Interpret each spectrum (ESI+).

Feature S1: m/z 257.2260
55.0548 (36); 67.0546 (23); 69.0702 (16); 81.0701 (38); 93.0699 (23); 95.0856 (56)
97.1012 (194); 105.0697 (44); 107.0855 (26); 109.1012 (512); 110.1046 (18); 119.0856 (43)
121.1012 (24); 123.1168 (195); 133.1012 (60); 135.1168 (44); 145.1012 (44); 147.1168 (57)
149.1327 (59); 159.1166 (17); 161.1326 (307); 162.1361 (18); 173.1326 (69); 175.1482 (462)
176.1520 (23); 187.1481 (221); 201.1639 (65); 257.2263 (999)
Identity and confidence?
The ion is C19H29+. Estimated probability 1.00. Retention 7.3 min.
Peak formulas, by exact mass: 257.2263 C19H29+ (precursor) | 201.1639 C15H21+ | 187.1481 C14H19+ | 175.1482 C13H19+ | 173.1326 C13H17+ | 161.1326 C12H17+ | 149.1327 C11H17+ | 147.1168 C11H15+ | 145.1012 C11H13+ | 135.1168 C10H15+ | 133.1012 C10H13+ | 123.1168 C9H15+ | 121.1012 C9H13+ | 119.0856 C9H11+ | 109.1012 C8H13+ | 107.0855 C8H11+ | 105.0697 C8H9+ | 97.1012 C7H13+ | 95.0856 C7H11+ | 93.0699 C7H9+ | 81.0701 C6H9+ | 67.0546 C5H7+ | 55.0548 C4H7+

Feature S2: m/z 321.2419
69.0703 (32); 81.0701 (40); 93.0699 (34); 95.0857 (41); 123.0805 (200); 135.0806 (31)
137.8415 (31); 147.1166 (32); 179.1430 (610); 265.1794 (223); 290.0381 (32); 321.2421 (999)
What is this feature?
The ion is C20H33O3+. Estimated probability 1.00. Retention 6.3 min.
Peak formulas, by exact mass: 321.2421 C20H33O3+ (precursor) | 265.1794 C16H25O3+ | 179.1430 C12H19O+ | 147.1166 C11H15+ | 135.0806 C9H11O+ | 123.0805 C8H11O+ | 95.0857 C7H11+ | 93.0699 C7H9+ | 81.0701 C6H9+ | 69.0703 C5H9+

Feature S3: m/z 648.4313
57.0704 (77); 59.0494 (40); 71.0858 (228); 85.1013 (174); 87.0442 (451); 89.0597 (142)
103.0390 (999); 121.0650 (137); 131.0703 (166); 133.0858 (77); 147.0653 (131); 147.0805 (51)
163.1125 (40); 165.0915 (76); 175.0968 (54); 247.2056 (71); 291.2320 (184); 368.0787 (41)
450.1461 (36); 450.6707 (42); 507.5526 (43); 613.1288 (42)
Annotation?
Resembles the [M+NH4]+ spectrum of Nonoxynol-9 (CCCCCCCCCc1ccc(OCCOCCOCCOCCOCCOCCOCCOCCOCCO)cc1, m/z 634.4525); the precursor differs by +O -H2. 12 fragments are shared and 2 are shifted. Likely C33H58O11, observed as [M+NH4]+. Treat the relationship as a lead only. Retention 6.7 min.
Peak formulas, by exact mass: 291.2320 C19H31O2+ | 247.2056 C17H27O+ | 175.0968 C8H15O4+ | 165.0915 C10H13O2+ | 163.1125 C11H15O+ | 147.0805 C10H11O+ | 147.0653 C6H11O4+ | 133.0858 C6H13O3+ | 131.0703 C6H11O3+ | 121.0650 C8H9O+ | 103.0390 C4H7O3+ | 89.0597 C4H9O2+ | 87.0442 C4H7O2+ | 85.1013 C6H13+ | 71.0858 C5H11+ | 57.0704 C4H9+

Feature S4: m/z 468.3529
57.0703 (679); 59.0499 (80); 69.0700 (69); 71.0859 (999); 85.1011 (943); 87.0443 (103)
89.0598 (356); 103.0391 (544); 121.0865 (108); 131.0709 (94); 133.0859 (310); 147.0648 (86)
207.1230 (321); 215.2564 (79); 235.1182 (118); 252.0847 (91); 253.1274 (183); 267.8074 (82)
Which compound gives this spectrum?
Likely formula C23H46O8 ([M+NH4]+, ion C23H50NO8+). Class: Carboxylic acids and derivatives. Estimated probability 0.95. Retention 6.6 min.
Peak formulas, by exact mass: 253.1274 C10H21O7+ | 235.1182 C10H19O6+ | 207.1230 C9H19O5+ | 147.0648 C6H11O4+ | 133.0859 C6H13O3+ | 131.0709 C6H11O3+ | 121.0865 C5H13O3+ | 103.0391 C4H7O3+ | 89.0598 C4H9O2+ | 87.0443 C4H7O2+ | 85.1011 C6H13+ | 71.0859 C5H11+ | 69.0700 C5H9+ | 59.0499 C3H7O+ | 57.0703 C4H9+
Ranked candidates for C23H46O8 [M+NH4]+: 0.15 CCCCCCCCCCOCC(C)OCCOCCOCCOCCOCC(=O)O (in silico) | 0.85 other

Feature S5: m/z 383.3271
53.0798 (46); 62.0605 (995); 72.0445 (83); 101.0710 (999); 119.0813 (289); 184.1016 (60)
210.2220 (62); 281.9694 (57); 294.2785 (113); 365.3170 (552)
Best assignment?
Ion formula probably C22H43N2O3+. Estimated probability 0.78. Retention 6.9 min.
Peak formulas, by exact mass: 365.3170 C22H41N2O2+ | 294.2785 C19H36NO+ | 210.2220 C14H28N+ | 119.0813 C4H11N2O2+ | 101.0710 C4H9N2O+ | 72.0445 C3H6NO+ | 62.0605 C2H8NO+

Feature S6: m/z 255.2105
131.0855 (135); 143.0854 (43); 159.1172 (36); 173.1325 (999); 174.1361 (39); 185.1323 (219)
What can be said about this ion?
The ion is C19H27+. Estimated probability 1.00. Retention 6.8 min.
Peak formulas, by exact mass: 185.1323 C14H17+ | 173.1325 C13H17+ | 143.0854 C11H11+ | 131.0855 C10H11+
Ranked candidates: 0.30 C=C1CCCC2(C)c3ccc(C(C)C)cc3CCC12 as [M+H]+ | 0.28 18-Norabieta-8,11,13-trien-4-ol, CC(C)c1ccc2c(c1)CCC1C(C)(O)CCCC21C as [M+H-H2O]+ | 0.06 C=C1CCC(C)C2c3ccc(C(C)C)cc3CCC12 as [M+H]+ | 0.05 CC1=CCC2(C)c3ccc(C(C)C)cc3CCC2C1 as [M+H]+ | 0.31 other

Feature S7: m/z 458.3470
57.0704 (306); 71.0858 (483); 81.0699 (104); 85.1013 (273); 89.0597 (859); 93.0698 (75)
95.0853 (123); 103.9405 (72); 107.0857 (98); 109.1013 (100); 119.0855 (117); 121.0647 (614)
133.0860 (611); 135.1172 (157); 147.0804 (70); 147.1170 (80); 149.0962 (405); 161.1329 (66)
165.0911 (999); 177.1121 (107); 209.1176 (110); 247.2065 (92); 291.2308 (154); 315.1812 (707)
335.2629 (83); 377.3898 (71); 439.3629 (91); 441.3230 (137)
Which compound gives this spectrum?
The ion is C25H48NO6+. Class: Benzene and substituted derivatives. Estimated probability 1.00. Retention 6.8 min.
Peak formulas, by exact mass: 441.3230 C25H45O6+ | 315.1812 C16H27O6+ | 247.2065 C17H27O+ | 209.1176 C12H17O3+ | 165.0911 C10H13O2+ | 161.1329 C12H17+ | 149.0962 C10H13O+ | 147.1170 C11H15+ | 147.0804 C10H11O+ | 135.1172 C10H15+ | 121.0647 C8H9O+ | 119.0855 C9H11+ | 109.1013 C8H13+ | 107.0857 C8H11+ | 95.0853 C7H11+ | 93.0698 C7H9+ | 85.1013 C6H13+ | 81.0699 C6H9+ | 71.0858 C5H11+ | 57.0704 C4H9+

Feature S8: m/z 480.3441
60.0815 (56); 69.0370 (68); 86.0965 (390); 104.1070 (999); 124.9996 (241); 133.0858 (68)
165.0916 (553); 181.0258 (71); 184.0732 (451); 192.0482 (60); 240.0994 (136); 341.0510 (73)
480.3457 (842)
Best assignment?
Likely formula C24H50NO6P ([M+H]+, ion C24H51NO6P+). Class: Glycerophospholipids. Estimated probability 0.94. Retention 6.5 min.
Peak formulas, by exact mass: 480.3457 C24H51NO6P+ (precursor) | 240.0994 C8H19NO5P+ | 184.0732 C5H15NO4P+ | 181.0258 C5H10O5P+ | 165.0916 C10H13O2+ | 124.9996 C2H6O4P+ | 104.1070 C5H14NO+ | 86.0965 C5H12N+ | 60.0815 C3H10N+

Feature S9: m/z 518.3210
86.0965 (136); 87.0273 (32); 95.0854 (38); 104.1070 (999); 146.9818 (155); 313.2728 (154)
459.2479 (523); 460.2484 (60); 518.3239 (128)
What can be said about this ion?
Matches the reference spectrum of LPC 16:0: C24H50NO7P, ion [M+Na]+. Branching and the place of the chain on the backbone are not determined. (lysophosphatidylcholine). Retention 6.3 min.
Peak formulas, by exact mass: 518.3239 C24H50NNaO7P+ (precursor) | 459.2479 C21H41NaO7P+ | 313.2728 C19H37O3+ | 146.9818 C2H5NaO4P+ | 104.1070 C5H14NO+ | 95.0854 C7H11+ | 86.0965 C5H12N+

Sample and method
Organism: Rattus norvegicus
Mass spectrometer: maXis
Sample: method: C18 reverse-phase LC-MS/MS, positive polarity; material: feces
Dataset: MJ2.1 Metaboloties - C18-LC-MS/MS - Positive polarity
